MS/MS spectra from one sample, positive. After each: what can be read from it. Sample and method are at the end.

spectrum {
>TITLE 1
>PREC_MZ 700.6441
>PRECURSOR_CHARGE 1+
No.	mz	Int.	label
1	249.108	97
2	252.269	231	C17H34N+
3	264.266	352
4	265.249	251
5	265.266	219
6	282.279	1000	C18H36NO+
7	283.283	157
8	287.012	103
9	299.062	174
10	300.285	282
11	305.135	132
12	318.292	109	C22H38O+•
13	319.337	180	C23H43+
14	347.333	97
15	355.072	112
16	357.061	141
17	359.028	112
18	364.362	146
19	365.349	98
20	413.260	114
21	475.295	108
22	491.330	95
23	563.506	117
24	647.616	185
25	664.622	600	C42H82NO4+ loss of 2 H2O
26	682.637	442	C42H84NO5+ loss of H2O
27	683.644	379
28	684.652	115
}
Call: The ion is C42H86NO6+. Retention time: 9.9 min.

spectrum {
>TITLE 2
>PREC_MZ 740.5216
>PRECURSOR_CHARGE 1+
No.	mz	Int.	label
1	190.164	92
2	297.131	89
3	297.275	122
4	300.286	73
5	308.301	71
6	309.274	83
7	337.274	85	C21H37O3+
8	341.182	78
9	347.194	202
10	377.230	74	C22H33O5+
11	382.292	72
12	398.858	68
13	399.131	108
14	411.189	86
15	483.287	92	C26H44O6P+
16	566.238	106
17	588.837	127
18	599.505	1000	C39H67O4+
19	600.504	604
20	601.509	92
21	601.995	142
22	602.526	108
23	603.525	82
24	604.154	97
25	665.395	77
26	666.384	74
27	692.168	171
28	698.355	75
}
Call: The ion is C41H75NO8P+. Retention time: 7.6 min.

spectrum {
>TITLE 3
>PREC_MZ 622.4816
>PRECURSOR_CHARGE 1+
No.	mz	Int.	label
1	187.151	65
2	193.123	37
3	197.833	63
4	210.112	36
5	219.139	56
6	230.200	49
7	247.166	49
8	257.225	162	C19H29+
9	258.225	43
10	275.239	49
11	285.221	205	C20H29O+
12	286.226	58
13	297.140	42
14	303.231	1000	C20H31O2+
15	304.241	111	C20H32O2+•
16	305.241	75
17	307.265	53
18	312.294	81
19	316.254	39
20	319.215	49
21	321.245	42
22	327.234	51
23	425.164	49
24	463.145	43
25	483.258	38
26	540.011	40
27	543.443	41
28	582.851	56
}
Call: The ion is C40H64NO4+. Retention time: 7.8 min.

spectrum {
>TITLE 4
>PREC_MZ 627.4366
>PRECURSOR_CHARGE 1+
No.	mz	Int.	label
1	173.133	14
2	305.240	19
3	325.213	1000	C20H30NaO2+
4	326.217	306
5	327.228	155	C20H32NaO2+
6	328.227	12
7	343.226	131	C22H31O3+
8	344.225	29
9	345.240	29
10	625.371	12
}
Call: The ion is C40H60NaO4+. Retention time: 7.8 min.

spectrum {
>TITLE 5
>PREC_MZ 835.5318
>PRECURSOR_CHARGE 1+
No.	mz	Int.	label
1	175.148	20
2	203.040	25
3	203.187	24
4	207.205	17
5	236.028	46
6	239.239	48
7	258.960	25
8	263.239	70
9	270.991	22
10	285.061	18
11	299.249	19
12	313.276	28
13	337.270	20
14	339.282	19
15	351.051	18
16	422.285	20
17	468.306	29
18	481.230	23
19	573.471	27
20	575.502	1000	C37H67O4+
21	576.507	413
22	577.509	123
23	578.523	29
24	590.530	18
25	600.513	18
26	605.483	22
27	612.875	27
28	808.010	34
}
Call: Ion C43H80O13P+, likely [M+H]+ of C43H79O13P; structure open. Retention time: 12.2 min.

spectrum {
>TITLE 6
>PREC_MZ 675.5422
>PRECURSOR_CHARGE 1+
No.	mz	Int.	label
1	179.144	81
2	184.073	1000	C5H15NO4P+
3	191.143	76	C13H19O+
4	217.075	75
5	223.943	66
6	239.094	70
7	239.238	107
8	250.116	64
9	263.233	97	C13H31N2O3+
10	266.176	75
11	352.355	138
12	353.375	62
13	357.197	90
14	358.177	89	C17H29NO5P+
15	359.099	75
16	374.347	61
17	458.278	61
18	468.326	69
19	493.383	87
20	575.504	823
21	576.514	234
22	587.017	80
23	617.479	70
24	630.557	74
25	633.121	73
26	639.446	76
27	672.444	166
28	673.499	170
}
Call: Fragments are those of a sphingomyelin. Mass fits SM 32:1;O2, C37H75N2O6P, as [M+H]+. Retention time: 9.4 min.

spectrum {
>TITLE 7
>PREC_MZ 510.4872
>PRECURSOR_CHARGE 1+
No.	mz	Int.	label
1	180.174	1000	C12H22N+
2	181.176	83
3	196.201	44
4	198.186	297
5	199.189	105
6	201.867	49
7	203.180	72	C15H23+
8	208.210	96
9	209.210	64
10	210.156	49
11	243.211	44	C18H27+
12	254.251	41
13	280.871	44
14	313.342	38
15	318.810	53
16	324.145	84
17	353.280	41
18	384.313	48
19	400.839	64
20	438.287	44
21	450.030	54
22	451.267	46
23	457.377	71
24	469.368	61
25	492.343	66
26	494.409	47
27	507.335	99
28	507.379	55
}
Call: The ion is C32H64NO3+. Retention time: 10.3 min.

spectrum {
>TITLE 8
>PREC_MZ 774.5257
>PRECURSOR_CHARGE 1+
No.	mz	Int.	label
1	184.072	538
2	203.187	61
3	209.086	61
4	253.974	71
5	261.134	51	C12H21O6+
6	263.235	44
7	327.285	47
8	337.124	57
9	367.267	44	C18H39O7+
10	425.153	47
11	475.327	52
12	496.349	59
13	510.234	59
14	523.463	49
15	525.303	58
16	529.337	44
17	536.179	49
18	573.487	107	C37H65O4+
19	575.501	1000	C37H67O4+
20	576.506	388
21	577.519	61	C37H69O4+
22	589.536	69
23	590.511	44
24	658.288	47
25	720.481	44	C37H71NO10P+ loss of C4H6
26	739.624	48
27	772.536	90
28	772.595	56
}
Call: The ion is C41H77NO10P+. Likely class: Glycerophospholipids. Retention time: 9.0 min.

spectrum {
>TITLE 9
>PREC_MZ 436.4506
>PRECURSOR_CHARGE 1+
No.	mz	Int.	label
1	222.221	29
2	278.074	18
3	348.092	15
4	354.322	17
5	354.372	1000	C23H48NO+ loss of C6H10
6	355.375	289
7	356.375	24
8	357.373	38
9	434.250	25
10	434.285	16
11	436.447	241	C29H58NO+ (precursor)
}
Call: The ion is C29H58NO+. Retention time: 11.2 min.
Candidates for C29H57NO [M+H]+, with the chance of each: 0.12 N-cyclohexyl-N-methyldocosanamide, CCCCCCCCCCCCCCCCCCCCCC(=O)N(C)C1CCCCC1 | 0.08 CCCCCCCCCCCCCCCCCCCCCCC(=O)NC1CCCCC1 (in silico) | 0.80 none of these

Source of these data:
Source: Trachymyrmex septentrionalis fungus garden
Instrument: maXis
This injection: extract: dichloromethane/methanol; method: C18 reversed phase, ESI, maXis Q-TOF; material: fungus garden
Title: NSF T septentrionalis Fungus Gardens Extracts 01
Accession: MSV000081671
